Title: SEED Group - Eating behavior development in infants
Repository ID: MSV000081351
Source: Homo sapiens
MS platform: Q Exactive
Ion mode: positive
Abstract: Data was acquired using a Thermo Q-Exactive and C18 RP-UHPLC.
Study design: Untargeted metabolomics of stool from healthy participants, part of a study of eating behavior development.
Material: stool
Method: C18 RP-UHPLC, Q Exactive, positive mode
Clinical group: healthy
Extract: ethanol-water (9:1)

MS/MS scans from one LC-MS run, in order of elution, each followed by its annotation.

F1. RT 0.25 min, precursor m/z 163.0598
(60.0812, 66)
(85.0285, 25) = C4H5O2+ (C2H6O3 lost)
(102.0913, 24)
(103.0389, 100) = C4H7O3+ (C2H4O2 lost)
(104.0423, 7)
Assignment: Composition C6H11O5+; not identified further.

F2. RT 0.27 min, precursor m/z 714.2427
(203.0525, 14) = C6H12NaO6+
(225.0135, 36)
(225.9700, 11)
(225.9914, 14)
(226.0678, 13) = C8H13NNaO5+
(388.1214, 100) = C14H23NNaO10+
(406.1322, 8)
(534.1791, 9) = C20H33NNaO14+
(568.1848, 38) = C20H35NNaO16+
(714.2439, 77) = C26H45NNaO20+ precursor
Assignment: Ion C26H45NNaO20+, likely [M+Na]+ of C26H45NO20; structure open. Class: Organooxygen compounds.
Chance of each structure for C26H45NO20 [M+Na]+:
  beta-Galp-(1->4)-[alpha-Fucp-(1->3)]-GlcpNAc-(1->3)-Galp, CC(=O)NC1C(OC2C(O)C(O)OC(CO)C2O)OC(CO)C(OC2OC(CO)C(O)C(O)C2O)C1OC1OC(C)C(O)C(O)C1O: 0.06
  alpha-Fucp-(1->2)-Galp-(1->3)-GlcpNAc-(1->3)-Galp, CC(=O)NC1C(OC2C(O)C(O)OC(CO)C2O)OC(CO)C(O)C1OC1OC(CO)C(O)C(O)C1OC1OC(C)C(O)C(O)C1O: 0.04
  other: 0.90

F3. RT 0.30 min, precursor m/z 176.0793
(60.0560, 31)
(61.0401, 4)
(70.0654, 45) = C4H8N+
(71.0687, 4)
(86.0965, 4)
(112.0868, 3) = C5H10N3+ (C2HNaO lost)
(116.0705, 28)
(130.0975, 10)
(158.0923, 8)
(176.0793, 100) = C7H11N3NaO+ precursor
Assignment: Ion C7H11N3NaO+, likely [M+Na]+ of C7H11N3O; structure open. This ion alone may not settle the call.
